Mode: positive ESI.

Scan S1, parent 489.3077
86.0971 (944, C5H12N+), 116.0710 (489, C5H10NO2+), 120.0811 (576, C8H10N+), 229.1549 (355, C11H21N2O3+), 233.1650 (999, C14H21N2O+), 261.1599 (948, C15H21N2O2+), 329.2222 (35), 374.2442 (115, C21H32N3O3+)
Best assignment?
C26H41N4O5+; most likely C26H40N4O5 as [M+H]+. No structure assigned. Class: Polypeptides. Observed at 5.6 min.
Possible structures for C26H40N4O5 [M+H]+ (probability): CCC(C)C(N)C(=O)NC(Cc1ccccc1)C(=O)NC(C(=O)N1CCCC1C(=O)O)C(C)CC (in silico) 0.09; CCC(C)C(N)C(=O)NC(Cc1ccccc1)C(=O)NC(CC(C)C)C(=O)N1CCCC1C(=O)O (in silico) 0.03; CCC(C)C(NC(=O)C(Cc1ccccc1)NC(=O)C(N)CC(C)C)C(=O)N1CCCC1C(=O)O (in silico) 0.03; none of these 0.85

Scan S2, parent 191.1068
93.0704 (158, C7H9+ loss of C5H6O2), 107.0859 (186, C8H11+ loss of C4H4O2), 121.1014 (212, C9H13+ loss of C3H2O2), 131.0857 (263, C10H11+ loss of C2H4O2), 135.1169 (194, C10H15+ loss of C2O2), 145.1012 (472, C11H13+ loss of CH2O2), 149.0961 (151, C10H13O+ loss of C2H2O), 163.1118 (999, C11H15O+ loss of CO), 173.0962 (403, C12H13O+ loss of H2O), 191.1067 (956, C12H15O2+ (precursor))
Identity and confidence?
Ion formula C12H15O2+; adduct and structure open. Observed at 5.0 min.

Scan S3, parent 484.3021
83.0610 (25, C4H7N2+), 95.0609 (40, C5H7N2+), 110.0717 (269, C5H8N3+), 112.0874 (30, C5H10N3+), 156.0769 (135, C6H10N3O2+), 420.2860 (24), 438.2964 (198, C23H40N3O5+ loss of CH2O2), 440.3122 (28), 466.2926 (30, C24H40N3O6+ loss of H2O), 484.3023 (999, C24H42N3O7+ (precursor))
What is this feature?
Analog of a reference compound (CCCCCCCCCCCC(=O)NC(Cc1c[nH]cn1)C(=O)O); mass difference +146.0579, +C6H10O4. (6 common, 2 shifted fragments) That gives C24H41N3O7 ([M+H]+). The link is tentative. Observed at 5.0 min.

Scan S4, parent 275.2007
81.0706 (145, C6H9+), 91.0548 (155, C7H7+), 95.0861 (238, C7H11+), 105.0704 (255, C8H9+), 119.0859 (264, C9H11+), 121.1015 (145, C9H13+), 133.1014 (294, C10H13+), 145.1014 (135, C11H13+), 147.1170 (224, C11H15+), 275.2005 (999, C18H27O2+ (precursor))
Best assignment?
Ion formula C18H27O2+; adduct and structure open. Class: Fatty Acyls. Observed at 6.1 min.

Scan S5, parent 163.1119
105.0339 (34), 107.0495 (999, C7H7O+ loss of C4H8), 131.0493 (45), 135.0805 (541, C9H11O+ loss of C2H4), 163.1116 (327, C11H15O+ (precursor))
Which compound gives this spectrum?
Ion formula C11H15O+; adduct and structure open. Observed at 6.2 min.
Possible structures for C11H16O2 [M+H-H2O]+ (probability): 1-(4-ethoxyphenyl)propan-1-ol, CCOc1ccc(C(O)CC)cc1 0.18; none of these 0.82

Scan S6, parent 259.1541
83.0862 (190, C6H11+), 97.1017 (683, C7H13+), 107.0860 (301, C8H11+), 125.0964 (999, C8H13O+), 135.0806 (213, C9H11O+), 153.0911 (172, C9H13O2+), 171.1017 (126, C9H15O3+ loss of C4H8O2), 189.1123 (423, C9H17O4+ loss of C4H6O), 203.1279 (427, C10H19O4+ loss of C3H4O), 259.1542 (503, C13H23O5+ (precursor))
What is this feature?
Ion formula C13H23O5+; adduct and structure open. Observed at 5.5 min.

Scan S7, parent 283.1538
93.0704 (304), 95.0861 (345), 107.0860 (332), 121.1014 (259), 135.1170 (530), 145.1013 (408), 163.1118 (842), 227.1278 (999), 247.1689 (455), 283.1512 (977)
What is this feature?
Not annotated. Observed at 5.1 min.

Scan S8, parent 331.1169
137.0598 (455, C8H9O2+), 161.0598 (449, C10H9O2+), 167.0705 (255, C9H11O3+), 221.0598 (247, C15H9O2+), 225.0911 (488, C15H13O2+), 241.0861 (123, C15H13O3+ loss of C3H6O3), 253.0860 (999, C16H13O3+ loss of C2H6O3), 285.1116 (373), 313.1068 (278, C18H17O5+ loss of H2O), 331.1166 (367, C18H19O6+ (precursor))
What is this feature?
C18H19O6+; most likely C18H18O6 as [M+H]+. No structure assigned. Observed at 5.2 min.
Possible structures for C18H18O6 [M+H]+ (probability): Ficusal, COc1cc(C2Oc3c(OC)cc(C=O)cc3C2CO)ccc1O 0.34; COc1cc(O)cc(C2Oc3c(OC)cc(C=O)cc3C2CO)c1 0.05; 3,4-bis(4-hydroxy-3-methoxyphenyl)oxolan-2-one, COc1cc(C2COC(=O)C2c2ccc(O)c(OC)c2)ccc1O 0.05; none of these 0.56

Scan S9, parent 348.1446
221.0963 (58, C16H13O+), 225.0910 (36), 249.0910 (121, C17H13O2+ loss of CH9NO4), 267.1016 (340, C17H15O3+ loss of CH7NO3), 277.0860 (38), 295.0966 (999, C18H15O4+ loss of 2 H2O + NH3), 313.1066 (88, C18H17O5+ loss of H2O + NH3)
Best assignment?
Ion formula C18H22NO6+; adduct and structure open. Observed at 4.9 min.

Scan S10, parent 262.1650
109.1016 (104, C8H13+), 111.0444 (282, C6H7O2+), 135.1169 (67, C10H15+), 153.1274 (127, C10H17O+), 163.1117 (377, C11H15O+ loss of CH9NO4), 173.0961 (87, C12H13O+ loss of H11NO4), 181.1223 (489, C11H17O2+ loss of CH7NO3), 191.1066 (733, C12H15O2+ loss of H9NO3), 209.1172 (333, C12H17O3+ loss of 2 H2O + NH3), 227.1277 (999, C12H19O4+ loss of H2O + NH3)
What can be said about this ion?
C12H24NO5+; most likely C12H20O5 as [M+NH4]+. No structure assigned. Observed at 5.0 min.
Possible structures for C12H20O5 [M+NH4]+ (probability): 4-Oxododecanedioic acid, O=C(O)CCCCCCCC(=O)CCC(=O)O 0.30; 6-Oxododecanedioic acid, O=C(O)CCCCCC(=O)CCCCC(=O)O 0.04; none of these 0.66

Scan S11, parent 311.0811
92.0500 (126, C6H6N+ (*c1ccc(N)cc1)), 108.0448 (257, C6H6NO+), 155.0690 (38), 156.0115 (527, C6H6NO2S+ (*S(=O)(=O)c1ccc(N)cc1)), 156.0769 (577, C6H10N3O2+ (*Nc1cc(OC)nc(OC)n1)), 173.0585 (30), 218.0231 (105, C6H8N3O4S+ (*S(=O)(=O)Nc1cc(OC)nc(OC)n1)), 230.0798 (30), 245.1033 (182, C12H13N4O2+ loss of H2O2S), 311.0809 (999, C12H15N4O4S+ (precursor))
What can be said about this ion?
Putatively Sulfadimethoxine (C12H14N4O4S, [M+H]+): COc1cc(NS(=O)(=O)c2ccc(N)cc2)nc(OC)n1. Observed at 5.2 min.

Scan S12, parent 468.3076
95.0609 (35), 110.0717 (719, C5H8N3+), 156.0769 (999, C6H10N3O2+), 344.1730 (36), 468.3072 (637, C24H42N3O6+ (precursor))
Annotation?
C24H42N3O6+; most likely C24H41N3O6 as [M+H]+. No structure assigned. Class: Carboxylic acids and derivatives. Observed at 5.1 min.

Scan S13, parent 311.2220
81.0705 (227, C6H9+), 95.0860 (271, C7H11+), 107.0860 (260, C8H11+), 119.0859 (254, C9H11+), 121.1015 (242, C9H13+), 133.1014 (313, C10H13+), 249.1850 (213, C16H25O2+ loss of C2H6O2), 275.2006 (999, C18H27O2+ loss of 2 H2O), 293.2106 (339), 311.2262 (364)
Best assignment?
Ion formula C18H31O4+; adduct and structure open. Class: Fatty Acyls. Observed at 5.7 min.

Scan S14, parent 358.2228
116.1074 (232, C6H14NO+), 182.1178 (277, C10H16NO2+), 196.1335 (304, C11H18NO2+), 206.1177 (195), 224.1283 (999, C12H18NO3+), 225.1122 (188, C12H17O4+), 260.1494 (443, C12H22NO5+ loss of C6H10O), 294.2066 (350, C17H28NO3+ loss of CH2O2 + H2O), 322.2017 (990, C18H28NO4+ loss of 2 H2O), 340.2123 (451, C18H30NO5+ loss of H2O)
Which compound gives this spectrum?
Ion formula C18H32NO6+; adduct and structure open. Observed at 6.4 min.

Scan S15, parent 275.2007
81.0706 (99, C6H9+), 91.0548 (139, C7H7+), 95.0861 (101, C7H11+), 105.0704 (268, C8H9+), 119.0859 (229, C9H11+), 133.1014 (296, C10H13+), 145.1014 (87, C11H13+), 147.1170 (252, C11H15+), 161.1327 (85, C12H17+), 275.2006 (999, C18H27O2+ (precursor))
Annotation?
Ion formula C18H27O2+; adduct and structure open. Class: Fatty Acyls. May be an in-source fragment. Observed at 5.7 min.

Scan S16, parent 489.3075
86.0970 (907, C5H12N+), 116.0710 (443, C5H10NO2+), 120.0810 (529, C8H10N+), 229.1547 (304, C11H21N2O3+), 233.1649 (999, C14H21N2O+), 261.1597 (917, C15H21N2O2+), 329.2224 (30), 374.2440 (101, C21H32N3O3+)
What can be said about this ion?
C26H41N4O5+; most likely C26H40N4O5 as [M+H]+. No structure assigned. Class: Polypeptides. Observed at 5.0 min.
Possible structures for C26H40N4O5 [M+H]+ (probability): CCC(C)C(N)C(=O)NC(Cc1ccccc1)C(=O)NC(C(=O)N1CCCC1C(=O)O)C(C)CC (in silico) 0.09; CCC(C)C(N)C(=O)NC(Cc1ccccc1)C(=O)NC(CC(C)C)C(=O)N1CCCC1C(=O)O (in silico) 0.03; CCC(C)C(NC(=O)C(Cc1ccccc1)NC(=O)C(N)CC(C)C)C(=O)N1CCCC1C(=O)O (in silico) 0.03; none of these 0.85

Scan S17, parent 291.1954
81.0706 (351, C6H9+), 93.0705 (237, C7H9+), 105.0704 (231, C8H9+), 109.0653 (421, C7H9O+), 119.0859 (235, C9H11+), 121.0652 (244, C8H9O+), 135.0807 (305, C9H11O+), 149.0963 (240, C10H13O+), 273.1852 (444, C18H25O2+ loss of H2O), 291.1969 (999, C18H27O3+ (precursor))
Identity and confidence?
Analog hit: 8-[3-oxo-2-[(E)-pent-2-enyl]cyclopenten-1-yl]octanoic acid | CCC=CCC1=C(CCCCCCCC(=O)O)CCC1=O | [M+H]+ | delta -2.0157 | -H2. 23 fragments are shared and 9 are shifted. Formula C18H26O3, [M+H]+. Likely change: two fewer hydrogens (one more ring or double bond). The scaffold is a hypothesis. Observed at 5.1 min.

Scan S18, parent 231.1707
95.0860 (61, C7H11+), 97.0402 (145, C4H5N2O+), 130.1228 (171, C7H16NO+), 138.1278 (398, C9H16N+ loss of C2H7NO3), 139.1118 (332, C9H15O+ loss of C2H8N2O2), 156.1384 (151, C9H18NO+ loss of C2H5NO2), 170.1541 (52, C10H20NO+ loss of CH3NO2), 181.1336 (999, C10H17N2O+ loss of CH6O2), 199.1442 (321, C10H19N2O2+ loss of CH4O), 231.1704 (647, C11H23N2O3+ (precursor))
What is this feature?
Ion formula C11H23N2O3+; adduct and structure open. This ion alone may not settle the call. Observed at 4.9 min.

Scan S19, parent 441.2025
117.0338 (31, C8H5O+), 145.0285 (252, C9H5O2+), 177.0547 (999, C10H9O3+ feruloyl acylium), 248.1283 (48, C14H18NO3+ (*CCCCNC(=O)C=Cc1ccc(O)c(OC)c1)), 265.1548 (341, C14H21N2O3+ (*NCCCCNC(=O)C=Cc1ccc(O)c(OC)c1))
Identity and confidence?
Level 2: Diferuloyl putrescine | C24H28N2O6 | [M+H]+ | COc1cc(C=CC(=O)NCCCCNC(=O)C=Cc2ccc(O)c(OC)c2)ccc1O. Observed at 5.2 min.

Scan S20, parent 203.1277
79.0548 (75, C6H7+), 83.0861 (205, C6H11+), 93.0704 (71, C7H9+), 97.1016 (785, C7H13+), 107.0859 (289, C8H11+ loss of C2H8O4), 125.0963 (999, C8H13O+ loss of C2H6O3), 135.0805 (205, C9H11O+ loss of CH8O3), 153.0910 (156, C9H13O2+ loss of CH6O2), 157.1224 (68, C9H17O2+ loss of CH2O2), 203.1276 (297, C10H19O4+ (precursor))
What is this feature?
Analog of Azelaic acid (O=C(O)CCCCCCCC(=O)O); mass difference +14.0157, +CH2. 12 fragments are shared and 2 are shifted. So [M+H]+ of C10H18O4. Most simply one more CH2 (methylated form or homolog), position undetermined. The link is tentative. Observed at 5.9 min.

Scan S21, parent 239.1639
95.0861 (696, C7H11+), 105.0704 (526, C8H9+), 109.1016 (475, C8H13+), 119.0859 (999, C9H11+), 161.1326 (599, C12H17+ loss of C2H6O3), 175.1483 (839, C13H19+ loss of CH2O2 + H2O), 193.1589 (674, C13H21O+ loss of CH2O2), 203.1432 (667, C14H19O+ loss of 2 H2O), 221.1536 (877, C14H21O2+ loss of H2O), 239.1635 (599, C14H23O3+ (precursor))
What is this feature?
Ion formula C14H23O3+; adduct and structure open. Observed at 5.9 min.

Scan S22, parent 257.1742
81.0705 (818, C6H9+), 93.0704 (456, C7H9+), 95.0861 (841, C7H11+), 119.0858 (728, C9H11+), 161.1326 (999, C12H17+ loss of C2H8O4), 175.1482 (532, C13H19+ loss of CH6O4), 179.1432 (706, C12H19O+ loss of C2H6O3), 193.1589 (538, C13H21O+ loss of CH2O2 + H2O), 221.1537 (607, C14H21O2+ loss of 2 H2O), 239.1639 (545, C14H23O3+ loss of H2O)
Annotation?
Ion formula C14H25O4+; adduct and structure open. Observed at 5.1 min.

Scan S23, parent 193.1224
91.0548 (269, C7H7+), 105.0703 (445, C8H9+ loss of C4H8O2), 119.0858 (275, C9H11+ loss of C3H6O2), 133.0650 (400, C9H9O+ loss of C3H8O), 133.1013 (485, C10H13+ loss of C2H4O2), 147.1169 (906, C11H15+ loss of CH2O2), 157.1013 (628, C12H13+ loss of 2 H2O), 161.0598 (524), 175.1118 (999, C12H15O+ loss of H2O), 193.1224 (948, C12H17O2+ (precursor))
Annotation?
Ion formula C12H17O2+; adduct and structure open. Observed at 5.8 min.

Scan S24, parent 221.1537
91.0548 (296, C7H7+), 105.0703 (565, C8H9+), 119.0858 (721, C9H11+), 133.1014 (340, C10H13+ loss of C4H8O2), 161.1326 (925, C12H17+ loss of C2H4O2), 175.1483 (544, C13H19+ loss of CH2O2), 185.1326 (336, C14H17+ loss of 2 H2O), 193.1589 (312, C13H21O+ loss of CO), 203.1432 (515, C14H19O+ loss of H2O), 221.1535 (999, C14H21O2+ (precursor))
Identity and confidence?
Ion formula C14H21O2+; adduct and structure open. Observed at 4.9 min.

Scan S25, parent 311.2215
81.0705 (523, C6H9+), 93.0704 (422, C7H9+), 95.0861 (451, C7H11+), 97.1017 (415, C7H13+), 107.0860 (570, C8H11+), 109.1016 (402, C8H13+), 121.1015 (415, C9H13+), 125.0963 (511, C8H13O+), 275.2003 (999, C18H27O2+ loss of 2 H2O), 293.2106 (705)
What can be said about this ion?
Ion formula C18H31O4+; adduct and structure open. Class: Fatty Acyls. Observed at 6.0 min.

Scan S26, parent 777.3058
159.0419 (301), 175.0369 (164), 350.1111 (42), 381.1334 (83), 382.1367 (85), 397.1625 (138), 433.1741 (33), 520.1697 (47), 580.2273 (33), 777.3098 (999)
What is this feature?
Not annotated. Observed at 5.1 min.

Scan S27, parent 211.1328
81.0705 (500, C6H9+), 91.0547 (260, C7H7+), 105.0702 (349, C8H9+), 119.0857 (374, C9H11+ loss of C3H8O3), 121.1013 (225, C9H13+ loss of C3H6O3), 123.1170 (296, C9H15+ loss of C3H4O3), 147.1168 (999, C11H15+ loss of CH2O2 + H2O), 157.1012 (296, C12H13+ loss of 3 H2O), 165.1274 (229, C11H17O+ loss of CH2O2), 175.1117 (255, C12H15O+ loss of 2 H2O)
Identity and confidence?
Ion formula C12H19O3+; adduct and structure open. Observed at 5.8 min.

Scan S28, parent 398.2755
103.0758 (133, C5H11O2+), 117.0914 (74, C6H13O2+), 131.0705 (999, C6H11O3+), 175.1331 (31), 189.1122 (46, C9H17O4+), 381.2485 (55, C18H37O8+ loss of NH3)
Best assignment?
C18H40NO8+; most likely C18H36O8 as [M+NH4]+. No structure assigned. Class: Organooxygen compounds. Observed at 5.4 min.
Possible structures for C18H36O8 [M+NH4]+ (probability): CC(O)COC(C)COC(C)COC(C)COC(C)COC(C)C(=O)O (in silico) 0.14; CC(O)COC(C)COC(C)COC(C)C(=O)OC(C)COC(C)CO 0.05; none of these 0.81

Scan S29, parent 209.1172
83.0497 (415, C5H7O+), 93.0704 (270, C7H9+), 111.0444 (999, C6H7O2+ loss of C6H10O), 111.0807 (383, C7H11O+ loss of C5H6O2), 145.1012 (254, C11H13+ loss of CH2O2 + H2O), 153.0546 (243, C8H9O3+ loss of C4H8), 163.1117 (503, C11H15O+ loss of CH2O2), 181.1222 (249, C11H17O2+ loss of CO), 191.1066 (386, C12H15O2+ loss of H2O), 209.1168 (289, C12H17O3+ (precursor))
Identity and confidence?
Ion formula C12H17O3+; adduct and structure open. May be an in-source fragment. Observed at 5.0 min.

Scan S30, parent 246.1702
81.0705 (53, C6H9+), 105.0702 (45, C8H9+), 119.0857 (37), 123.1170 (57, C9H15+), 147.1168 (325, C11H15+ loss of CH9NO4), 157.1012 (42, C12H13+ loss of H11NO4), 165.1274 (184, C11H17O+ loss of CH7NO3), 175.1117 (72, C12H15O+ loss of H9NO3), 211.1326 (55, C12H19O3+ loss of H2O + NH3), 229.1434 (999, C12H21O4+ loss of NH3)
Identity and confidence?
Ion formula C12H24NO4+; adduct and structure open. Class: Fatty Acyls. Observed at 5.8 min.

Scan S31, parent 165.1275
79.0549 (111, C6H7+ loss of C5H10O), 81.0705 (285, C6H9+ loss of C5H8O), 91.0548 (176, C7H7+ loss of C4H10O), 93.0705 (170, C7H9+ loss of C4H8O), 105.0703 (278, C8H9+ loss of C3H8O), 107.0860 (148, C8H11+ loss of C3H6O), 119.0859 (335, C9H11+ loss of C2H6O), 121.1015 (316, C9H13+ loss of C2H4O), 147.1170 (727, C11H15+ loss of H2O), 165.1275 (999, C11H17O+ (precursor))
Annotation?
Ion formula C11H17O+; adduct and structure open. May be an in-source fragment of S27. Observed at 5.8 min.

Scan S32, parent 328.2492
99.0809 (222, C6H11O+), 100.1126 (999, C6H14N+), 109.1016 (72, C8H13+), 139.1118 (142, C9H15O+), 142.1228 (187, C8H16NO+), 173.1174 (106, C9H17O3+), 196.1333 (187, C11H18NO2+), 214.1437 (81, C11H20NO3+), 293.2108 (75, C18H29O3+ loss of H2O + NH3), 328.2488 (69, C18H34NO4+ (precursor))
Best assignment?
Ion formula C18H34NO4+; adduct and structure open. Observed at 5.9 min.

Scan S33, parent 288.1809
76.0400 (981, C2H6NO2+), 93.0704 (435, C7H9+), 113.0965 (534, C7H13O+), 135.1170 (505, C10H15+), 149.1327 (922, C11H17+), 153.1275 (822, C10H17O+), 158.0814 (418, C7H12NO3+), 195.1382 (453, C12H19O2+ loss of C2H7NO3), 228.1596 (471, C12H22NO3+ loss of C2H4O2), 270.1702 (999, C14H24NO4+ loss of H2O)
Identity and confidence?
C14H26NO5+; most likely C14H25NO5 as [M+H]+. No structure assigned. Class: Carboxylic acids and derivatives. Observed at 5.1 min.

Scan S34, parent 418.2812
79.0549 (478, C6H7+), 81.0705 (690, C6H9+), 93.0704 (591, C7H9+), 97.0653 (797, C6H9O+), 109.0652 (516, C7H9O+), 115.0758 (701, C6H11O2+), 167.0704 (999, C9H11O3+), 168.0738 (647), 193.1225 (668, C12H17O2+), 273.1848 (540, C18H25O2+)
What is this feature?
C21H40NO7+; most likely C21H36O7 as [M+NH4]+. No structure assigned. Observed at 6.4 min.

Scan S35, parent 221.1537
93.0704 (282, C7H9+), 105.0703 (481, C8H9+), 119.0859 (818, C9H11+), 133.1013 (372, C10H13+ loss of C4H8O2), 139.1119 (296, C9H15O+ loss of C5H6O), 161.1326 (999, C12H17+ loss of C2H4O2), 175.1482 (615, C13H19+ loss of CH2O2), 185.1326 (287, C14H17+ loss of 2 H2O), 203.1431 (508, C14H19O+ loss of H2O), 221.1537 (876, C14H21O2+ (precursor))
What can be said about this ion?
Ion formula C14H21O2+; adduct and structure open. Observed at 5.5 min.

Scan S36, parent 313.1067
107.0495 (42, C7H7O+), 221.0963 (174, C16H13O+ loss of C2H4O4), 225.0910 (92, C15H13O2+ loss of C3H4O3), 249.0910 (311, C17H13O2+ loss of CH2O2 + H2O), 253.0856 (50, C16H13O3+ loss of C2H4O2), 267.1016 (584, C17H15O3+ loss of CH2O2), 277.0858 (107, C18H13O3+ loss of 2 H2O), 295.0966 (999, C18H15O4+ loss of H2O), 295.1514 (41), 313.1040 (58)
What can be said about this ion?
Ion formula C18H17O5+; adduct and structure open. Observed at 4.9 min.

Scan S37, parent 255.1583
79.0549 (454, C6H7+), 81.0705 (626, C6H9+), 93.0704 (856, C7H9+), 107.0860 (440, C8H11+), 151.1119 (407, C10H15O+), 159.1169 (397, C12H15+ loss of C2H8O4), 177.1275 (999, C12H17O+ loss of C2H6O3), 191.1432 (835, C13H19O+ loss of CH2O2 + H2O), 219.1381 (769, C14H19O2+ loss of 2 H2O), 237.1472 (848)
What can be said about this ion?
Ion formula C14H23O4+; adduct and structure open. Observed at 4.9 min.

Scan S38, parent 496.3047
86.0971 (115, C5H12N+), 104.1075 (114, C5H14NO+), 125.0001 (54, C2H6O4P+), 145.0285 (43, C9H5O2+), 177.0548 (254, C10H9O3+), 184.0736 (999, C5H15NO4P+), 478.2928 (58, C23H45NO7P+ loss of H2O)
Annotation?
Lipid PC 15:0 (C23H46NO8P, [M+H]+); chains and positions are not fixed. Observed at 5.5 min.

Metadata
Organism: Mus musculus
Acquired on: Q Exactive
Preparation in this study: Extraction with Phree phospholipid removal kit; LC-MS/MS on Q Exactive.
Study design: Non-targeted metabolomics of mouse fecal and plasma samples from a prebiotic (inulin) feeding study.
Run details: extract: Phree phospholipid removal kit; treatment: inulin prebiotic
Title: Plasma and Fecal Samples
Keywords: metabolomics, plasma
Accession: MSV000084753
